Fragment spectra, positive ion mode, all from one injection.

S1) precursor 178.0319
58.9948,53 (C2H3S+ (C7H5NO lost)); 92.0495,6; 106.0650,8; 109.0109,6; 116.0496,14 (C8H6N+ (CH2OS lost)); 117.0575,23; 120.0447,13 (C7H6NO+ (C2H2S lost)); 149.0291,8; 150.0374,256 (C8H8NS+ (CO lost)); 151.0406,20
152.0326,12; 160.0214,6; 178.0323,1000 (C9H8NOS+ precursor)
Annotation: Composition C9H8NOS+; not identified further. Eluted at 1197 s.

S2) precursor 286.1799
159.0681,25 (C10H9NO+•); 162.0549,25 (C9H8NO2+ (C9H16 lost)); 172.0763,20 (C11H10NO+ (C7H14O lost)); 174.0554,18 (C10H8NO2+ (C8H16 lost)); 183.0680,18 (C12H9NO+•); 184.0760,53 (C12H10NO+ (C6H14O lost)); 185.0831,25 (C12H11NO+•); 188.0708,26 (C11H10NO2+ (C7H14 lost)); 198.0917,137 (C13H12NO+ (C5H12O lost)); 199.0971,25
200.0712,33; 201.0786,43; 202.0863,30 (C12H12NO2+ (C6H12 lost)); 212.1074,22 (C14H14NO+ (C4H10O lost)); 226.1236,20 (C15H16NO+ (C3H8O lost)); 240.1388,17 (C16H18NO+ (C2H6O lost)); 268.1705,20 (C18H22NO+ (H2O lost)); 286.1806,1000 (C18H24NO2+ precursor)
Annotation: [M+H]+ of C18H23NO2; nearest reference CCCCCC=CCc1c(C)c(O)c2ccccc2[n+]1[O-], or a close isomer. Eluted at 1202 s.

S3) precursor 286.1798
159.0680,33 (C10H9NO+•); 162.0552,29 (C9H8NO2+ (C9H16 lost)); 172.0757,26 (C11H10NO+ (C7H14O lost)); 174.0555,24 (C10H8NO2+ (C8H16 lost)); 183.0681,22 (C12H9NO+•); 184.0760,62 (C12H10NO+ (C6H14O lost)); 185.0826,25; 188.0707,28 (C11H10NO2+ (C7H14 lost)); 198.0917,165 (C13H12NO+ (C5H12O lost)); 199.0968,30
200.0710,19; 201.0784,24; 202.0864,28 (C12H12NO2+ (C6H12 lost)); 212.1074,30 (C14H14NO+ (C4H10O lost)); 226.1224,25 (C15H16NO+ (C3H8O lost)); 240.1386,22 (C16H18NO+ (C2H6O lost)); 268.1703,21 (C18H22NO+ (H2O lost)); 286.1805,1000 (C18H24NO2+ precursor)
Annotation: Level 3: C18H23NO2 | [M+H]+ | CCCCCC=CCc1c(C)c(O)c2ccccc2[n+]1[O-] or isomer. Eluted at 1204 s.

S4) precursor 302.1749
84.9599,127; 158.0598,194 (C10H8NO+ (C8H16O2 lost)); 159.0679,822 (C10H9NO+•); 160.0750,109 (C10H10NO+ (C8H14O2 lost)); 172.0762,144 (C11H10NO+ (C7H14O2 lost)); 176.0710,342 (C10H10NO2+ (C8H14O lost)); 186.0556,1000 (C11H8NO2+ (C7H16O lost)); 187.0586,105; 200.0709,514 (C12H10NO2+ (C6H14O lost)); 201.0784,629 (C12H11NO2+•)
214.0868,511 (C13H12NO2+ (C5H12O lost)); 255.1270,203; 256.1331,111 (C16H18NO2+ (C2H6O lost)); 256.1700,539 (C17H22NO+ (CH2O2 lost)); 273.1387,119; 284.1649,137 (C18H22NO2+ (H2O lost)); 286.1802,252; 302.1747,417 (C18H24NO3+ precursor)
Annotation: Likely formula C18H23NO3 ([M+H]+, ion C18H24NO3+). Eluted at 1206 s.

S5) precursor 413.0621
119.0856,239 (C9H11+); 170.1542,150; 190.0326,243; 192.0479,213 (C10H10NOS+); 194.0275,172 (C9H8NO2S+); 216.0479,209 (C12H10NOS+ (C8H7NO3S lost)); 220.0432,790 (C11H10NO2S+ (C9H7NO2S lost)); 221.0455,108; 226.2172,495; 236.0201,351 (C11H10NOS2+ (C9H7NO3 lost))
248.0200,1000 (C12H10NOS2+ (C8H7NO3 lost)); 249.0230,133; 266.0305,128 (C12H12NO2S2+ (C8H5NO2 lost)); 276.0146,214 (C13H10NO2S2+ (C7H7NO2 lost)); 294.0256,436 (C13H12NO3S2+ (C7H5NO lost)); 308.2951,439; 309.2982,170; 395.0515,308 (C20H15N2O3S2+ (H2O lost))
Annotation: Likely formula C20H16N2O4S2 ([M+H]+, ion C20H17N2O4S2+). Eluted at 1206 s.

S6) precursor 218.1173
84.0096,29; 102.0204,21; 172.0747,21; 172.1128,131 (C12H14N+ (CH2O2 lost)); 185.0839,23; 200.1072,1000 (C13H14NO+ (H2O lost)); 201.1104,157; 218.1181,65 (C13H16NO2+ precursor)
Annotation: Composition C13H16NO2+; not identified further. This ion alone may not settle the call. Eluted at 1215 s.

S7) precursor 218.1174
84.0101,29; 157.0888,41; 172.0764,22; 172.1124,141 (C12H14N+ (CH2O2 lost)); 173.1158,39; 185.0838,27; 200.1073,1000 (C13H14NO+ (H2O lost)); 201.1110,153; 218.1178,84 (C13H16NO2+ precursor)
Annotation: Likely formula C13H15NO2 ([M+H]+, ion C13H16NO2+). Eluted at 1216 s.
Possible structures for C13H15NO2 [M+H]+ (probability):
- 4-(1H-indol-3-yl)-3-methylbutanoic acid, CC(CC(=O)O)Cc1c[nH]c2ccccc12: 0.10
- 1-hydroxy-1-(1H-indol-3-yl)-3-methylbutan-2-one, CC(C)C(=O)C(O)c1c[nH]c2ccccc12: 0.10
- not listed: 0.80

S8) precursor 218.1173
84.0095,23; 157.0890,32; 172.0757,28; 172.1125,176 (C12H14N+ (CH2O2 lost)); 185.0832,28; 200.1073,1000 (C13H14NO+ (H2O lost)); 201.1112,165; 218.1180,82 (C13H16NO2+ precursor)
Annotation: Likely formula C13H15NO2 ([M+H]+, ion C13H16NO2+). Eluted at 1218 s.
Possible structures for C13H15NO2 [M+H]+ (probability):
- 4-(1H-indol-3-yl)-3-methylbutanoic acid, CC(CC(=O)O)Cc1c[nH]c2ccccc12: 0.10
- 1-hydroxy-1-(1H-indol-3-yl)-3-methylbutan-2-one, CC(C)C(=O)C(O)c1c[nH]c2ccccc12: 0.10
- not listed: 0.80

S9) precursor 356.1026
211.0505,36; 282.1028,183 (C19H12N3+ (C2H2O3 lost)); 283.1064,37; 310.0977,1000 (C20H12N3O+ (CH2O2 lost)); 311.1009,239; 312.1037,26; 328.1085,199 (C20H14N3O2+ (CO lost)); 329.1117,52; 338.0930,34; 356.1034,74 (C21H14N3O3+ precursor)
Annotation: Likely formula C21H13N3O3 ([M+H]+, ion C21H14N3O3+). Eluted at 1221 s.
Possible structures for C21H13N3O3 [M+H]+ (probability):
- Pityriacitrin B, O=C(O)c1cc2c([nH]c3ccccc32)c(C(=O)c2c[nH]c3ccccc23)n1: 0.43
- O=C(O)c1cc2c([nH]c3ccccc32)c(=O)c(-c2c[nH]c3ccccc23)n1: 0.10
- not listed: 0.47

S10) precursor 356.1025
211.0506,35; 282.1030,177 (C19H12N3+ (C2H2O3 lost)); 283.1060,33; 310.0978,1000 (C20H12N3O+ (CH2O2 lost)); 311.1009,236; 312.1040,27; 328.1084,218 (C20H14N3O2+ (CO lost)); 329.1118,56; 338.0927,39; 356.1036,73 (C21H14N3O3+ precursor)
Annotation: Likely formula C21H13N3O3 ([M+H]+, ion C21H14N3O3+). Eluted at 1222 s.
Possible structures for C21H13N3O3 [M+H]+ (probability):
- Pityriacitrin B, O=C(O)c1cc2c([nH]c3ccccc32)c(C(=O)c2c[nH]c3ccccc23)n1: 0.43
- O=C(O)c1cc2c([nH]c3ccccc32)c(=O)c(-c2c[nH]c3ccccc23)n1: 0.10
- not listed: 0.47

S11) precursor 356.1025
211.0505,39; 282.1029,176 (C19H12N3+ (C2H2O3 lost)); 283.1061,39; 310.0977,1000 (C20H12N3O+ (CH2O2 lost)); 311.1010,242; 312.1040,29; 328.1084,212 (C20H14N3O2+ (CO lost)); 329.1115,57; 338.0930,38; 356.1035,71 (C21H14N3O3+ precursor)
Annotation: Likely formula C21H13N3O3 ([M+H]+, ion C21H14N3O3+). Eluted at 1224 s.
Possible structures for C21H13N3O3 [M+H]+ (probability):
- Pityriacitrin B, O=C(O)c1cc2c([nH]c3ccccc32)c(C(=O)c2c[nH]c3ccccc23)n1: 0.43
- O=C(O)c1cc2c([nH]c3ccccc32)c(=O)c(-c2c[nH]c3ccccc23)n1: 0.10
- not listed: 0.47

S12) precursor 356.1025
211.0508,41 (C12H7N2O2+ (C9H7NO lost)); 282.1027,176 (C19H12N3+ (C2H2O3 lost)); 283.1061,35; 310.0975,1000 (C20H12N3O+ (CH2O2 lost)); 311.1010,231; 312.1031,26; 328.1082,227 (C20H14N3O2+ (CO lost)); 329.1116,61; 338.0926,32; 356.1031,79 (C21H14N3O3+ precursor)
Annotation: Likely formula C21H13N3O3 ([M+H]+, ion C21H14N3O3+). Eluted at 1225 s.
Possible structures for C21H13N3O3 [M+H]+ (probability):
- Pityriacitrin B, O=C(O)c1cc2c([nH]c3ccccc32)c(C(=O)c2c[nH]c3ccccc23)n1: 0.43
- O=C(O)c1cc2c([nH]c3ccccc32)c(=O)c(-c2c[nH]c3ccccc23)n1: 0.10
- not listed: 0.47

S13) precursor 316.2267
298.2168,1000 (C20H28NO+ (H2O lost)); 299.2202,222; 300.2230,26; 316.2270,186 (C20H30NO2+ precursor)
Annotation: Likely formula C20H29NO2 ([M+H]+, ion C20H30NO2+). Class: Quinolines and derivatives. Eluted at 1226 s.

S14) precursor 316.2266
298.2169,1000 (C20H28NO+ (H2O lost)); 299.2201,234; 300.2234,22; 316.2274,190 (C20H30NO2+ precursor)
Annotation: Likely formula C20H29NO2 ([M+H]+, ion C20H30NO2+). Class: Quinolines and derivatives. Eluted at 1227 s.

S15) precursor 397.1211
120.0443,115 (C7H6NO+); 178.0318,226 (C9H8NOS+); 190.0324,1000; 191.0356,125; 216.0658,183 (C12H10NO3+ (C9H11NOS lost)); 217.0431,652 (C11H9N2OS+ (C10H12O3 lost)); 232.0792,288 (C13H14NOS+ (C8H7NO3 lost)); 242.0642,168 (C14H12NOS+ (C7H9NO3 lost)); 260.0741,381 (C14H14NO2S+ (C7H7NO2 lost)); 263.0825,118 (C16H11N2O2+ (C5H10O2S lost))
307.0540,774 (C17H11N2O2S+ (C4H10O2 lost)); 308.0566,208; 309.0692,286 (C17H13N2O2S+ (C4H8O2 lost)); 327.0811,248 (C17H15N2O3S+ (C4H6O lost)); 350.0708,122; 351.1336,115 (C20H19N2O4+ (CH2S lost)); 361.1019,196 (C21H17N2O2S+ (2 H2O lost)); 379.1107,183 (C21H19N2O3S+ (H2O lost))
Annotation: Likely formula C21H20N2O4S ([M+H]+, ion C21H21N2O4S+). Eluted at 1227 s.

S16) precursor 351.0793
70.9950,25; 114.0914,28; 120.0447,50 (C7H6NO+); 174.0550,104 (C10H8NO2+ (C9H7NOS lost)); 178.0322,133 (C9H8NOS+ (C10H7NO2 lost)); 190.0323,1000; 191.0360,127; 215.0281,38; 222.0061,28; 230.0280,44 (C12H8NO2S+ (C7H7NO lost))
232.0412,24; 296.3317,31; 303.0578,25; 310.0981,38; 323.0482,24; 331.0542,41; 349.0640,204; 351.0804,503 (C19H15N2O3S+ precursor)
Annotation: Likely formula C19H14N2O3S ([M+H]+, ion C19H15N2O3S+). Eluted at 1232 s.

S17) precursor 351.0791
120.0445,31; 172.0424,43; 174.0560,73 (C10H8NO2+ (C9H7NOS lost)); 178.0323,108 (C9H8NOS+ (C10H7NO2 lost)); 184.0206,23; 186.0369,27; 190.0323,1000; 191.0353,115; 192.0283,47; 198.0569,21
222.0042,33; 230.0278,27; 303.0592,29; 305.0739,25; 331.0537,24; 349.0646,184; 351.0799,472 (C19H15N2O3S+ precursor)
Annotation: Likely formula C19H14N2O3S ([M+H]+, ion C19H15N2O3S+). Eluted at 1233 s.

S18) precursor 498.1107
178.0328,58; 190.0322,144; 204.0485,345; 205.0510,61; 206.0272,168; 307.0540,126; 319.0913,185; 324.1168,99; 343.0545,128; 343.0759,66
349.0643,61; 366.1266,73 (C12H16N9O5+ (C4HFO4 lost)); 462.0907,1000 (C16H13FN9O7+ (2 H2O lost)); 463.0944,285; 464.0899,104 (C15H14N9O9+ (CH3F lost)); 480.1023,244 (C16H15FN9O8+ (H2O lost)); 481.1060,81; 498.1127,135 (C16H17FN9O9+ precursor)
Annotation: Formula C16H16FN9O9 ([M+H]+), rings plus double bonds: 13. No structure assigned. Eluted at 1234 s.

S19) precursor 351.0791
120.0446,37; 147.0557,29; 172.0427,43; 174.0545,96 (C10H8NO2+ (C9H7NOS lost)); 178.0325,130 (C9H8NOS+ (C10H7NO2 lost)); 186.0372,22; 190.0324,1000; 191.0356,115; 192.0279,46; 230.0273,35
349.0646,207; 351.0800,596 (C19H15N2O3S+ precursor)
Annotation: Likely formula C19H14N2O3S ([M+H]+, ion C19H15N2O3S+). Eluted at 1235 s.

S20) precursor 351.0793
70.9949,28; 120.0441,51 (C7H6NO+); 147.0560,39; 172.0429,56; 174.0551,87 (C10H8NO2+ (C9H7NOS lost)); 178.0323,112 (C9H8NOS+ (C10H7NO2 lost)); 190.0324,1000; 191.0361,142; 192.0294,43; 222.0217,32
230.0278,34; 232.0424,34; 323.0474,20; 331.0534,21; 349.0650,168; 351.0800,573 (C19H15N2O3S+ precursor)
Annotation: Likely formula C19H14N2O3S ([M+H]+, ion C19H15N2O3S+). Eluted at 1236 s.

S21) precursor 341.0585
120.0445,337 (C7H6NO+); 121.0480,33; 176.0170,63 (C9H6NOS+ (C8H7NO3 lost)); 178.0323,186 (C9H8NOS+ (C8H5NO3 lost)); 179.0356,23; 204.0115,583 (C10H6NO2S+ (C7H7NO2 lost)); 205.0147,78; 206.0080,29; 206.0270,82 (C10H8NO2S+ (C7H5NO2 lost)); 222.0222,1000 (C10H8NO3S+ (C7H5NO lost))
223.0253,124; 224.0188,50; 323.0487,591 (C17H11N2O3S+ (H2O lost)); 324.0523,114; 325.0478,30
Annotation: Likely formula C17H12N2O4S ([M+H]+, ion C17H13N2O4S+). Class: Benzene and substituted derivatives. Eluted at 1237 s.

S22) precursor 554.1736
198.0921,130 (C13H12NO+); 216.1026,125 (C13H14NO2+); 230.1180,111 (C14H16NO2+); 246.0949,57 (C14H16NOS+); 273.0666,81 (C17H9N2O2+); 281.0744,154 (C16H13N2OS+); 291.0771,165 (C17H11N2O3+); 307.0541,801 (C17H11N2O2S+); 308.0570,167; 325.0647,1000
326.0677,223; 375.1167,169; 393.1275,80; 417.1274,206 (C24H21N2O3S+ (C7H7NO2 lost)); 418.1303,60; 536.1645,190 (C31H26N3O4S+ (H2O lost)); 537.1683,73; 554.1742,92 (C31H28N3O5S+ precursor)
Annotation: Likely formula C31H27N3O5S ([M+H]+, ion C31H28N3O5S+). Eluted at 1238 s.

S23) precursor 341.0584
120.0445,492 (C7H6NO+); 121.0479,41; 176.0166,93 (C9H6NOS+ (C8H7NO3 lost)); 178.0323,354 (C9H8NOS+ (C8H5NO3 lost)); 179.0358,35; 204.0117,822 (C10H6NO2S+ (C7H7NO2 lost)); 205.0148,102; 206.0080,36; 206.0273,131 (C10H8NO2S+ (C7H5NO2 lost)); 222.0223,1000 (C10H8NO3S+ (C7H5NO lost))
223.0255,129; 224.0188,47; 323.0489,668 (C17H11N2O3S+ (H2O lost)); 324.0522,137; 325.0479,35
Annotation: Likely formula C17H12N2O4S ([M+H]+, ion C17H13N2O4S+). Class: Benzene and substituted derivatives. Eluted at 1239 s.

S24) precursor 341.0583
120.0445,565 (C7H6NO+); 121.0478,47; 176.0168,95 (C9H6NOS+ (C8H7NO3 lost)); 178.0323,493 (C9H8NOS+ (C8H5NO3 lost)); 179.0353,46; 204.0115,911 (C10H6NO2S+ (C7H7NO2 lost)); 205.0149,114; 206.0080,41; 206.0271,168 (C10H8NO2S+ (C7H5NO2 lost)); 222.0221,1000 (C10H8NO3S+ (C7H5NO lost))
223.0255,127; 224.0186,45; 323.0487,682 (C17H11N2O3S+ (H2O lost)); 324.0518,150; 325.0474,38
Annotation: Likely formula C17H12N2O4S ([M+H]+, ion C17H13N2O4S+). Class: Benzene and substituted derivatives. Eluted at 1241 s.

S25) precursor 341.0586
120.0446,595 (C7H6NO+); 121.0480,46; 176.0167,106 (C9H6NOS+ (C8H7NO3 lost)); 178.0323,557 (C9H8NOS+ (C8H5NO3 lost)); 179.0357,52; 204.0116,901 (C10H6NO2S+ (C7H7NO2 lost)); 205.0149,118; 206.0080,38; 206.0273,191 (C10H8NO2S+ (C7H5NO2 lost)); 222.0222,1000 (C10H8NO3S+ (C7H5NO lost))
223.0254,121; 224.0188,45; 323.0488,688 (C17H11N2O3S+ (H2O lost)); 324.0522,151; 325.0490,35
Annotation: Likely formula C17H12N2O4S ([M+H]+, ion C17H13N2O4S+). Class: Benzene and substituted derivatives. Eluted at 1242 s.

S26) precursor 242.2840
57.0698,228 (C4H9+ (C12H27N lost)); 69.0703,41 (C5H9+ (C11H27N lost)); 71.0855,1000 (C5H11+ (C11H25N lost)); 72.0883,79; 85.1013,666 (C6H13+ (C10H23N lost)); 86.1049,51; 97.1015,39; 120.0437,24; 121.0306,29; 159.0676,33
178.0335,43; 185.0831,27; 190.0335,24; 194.1172,39; 234.0064,43; 236.0405,41; 240.1969,35; 242.2839,465 (C16H36N+ precursor)
Annotation: Composition C16H36N+; not identified further. Class: Organonitrogen compounds. Eluted at 1244 s.

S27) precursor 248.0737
79.0542,29; 81.0698,21; 120.0446,30; 190.0325,110; 191.0401,177 (C10H9NOS+•); 192.0481,1000 (C10H10NOS+ (C3H4O lost)); 193.0513,112; 194.0442,45; 200.1075,146 (C13H14NO+ (OS lost)); 220.0423,23
248.0744,679 (C13H14NO2S+ precursor)
Annotation: Likely formula C13H13NO2S ([M+H]+, ion C13H14NO2S+). Eluted at 1246 s.

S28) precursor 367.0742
120.0441,86 (C7H6NO+); 172.0397,1000 (C10H6NO2+ (C9H9NO2S lost)); 173.0429,135; 178.0325,859 (C9H8NOS+ (C10H7NO3 lost)); 188.0344,122 (C10H6NO3+ (C9H9NOS lost)); 190.0325,205; 190.0504,802 (C10H8NO3+ (C9H7NOS lost)); 191.0540,101; 199.0238,254; 204.0117,200 (C10H6NO2S+ (C9H9NO2 lost))
204.0482,208 (C11H10NOS+ (C8H5NO3 lost)); 222.0225,581 (C10H8NO3S+ (C9H7NO lost)); 260.1648,90; 349.0644,470 (C19H13N2O3S+ (H2O lost)); 350.0678,111; 351.0788,189; 365.0598,246; 367.0749,98 (C19H15N2O4S+ precursor)
Annotation: Likely formula C19H14N2O4S ([M+H]+, ion C19H15N2O4S+). Eluted at 1246 s.

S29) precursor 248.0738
79.0542,29; 81.0699,34; 120.0444,30; 190.0325,101; 191.0397,143 (C10H9NOS+•); 192.0482,1000 (C10H10NOS+ (C3H4O lost)); 193.0511,119; 194.0434,42; 200.1073,70 (C13H14NO+ (OS lost)); 220.0432,84 (C11H10NO2S+ (C2H4 lost))
248.0745,609 (C13H14NO2S+ precursor)
Annotation: Likely formula C13H13NO2S ([M+H]+, ion C13H14NO2S+). Eluted at 1247 s.

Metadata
Organism: Pseudomonas aeruginosa
MS platform: maXis
Preparation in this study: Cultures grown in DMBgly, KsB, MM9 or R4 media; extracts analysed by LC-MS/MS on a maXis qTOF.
This injection: medium: DMBgly; strain: TUEPA
Data set: Dataset Creation from GNPS Molcular Networking - Pseudomonas, streptomycetes, and Nocardia spp.
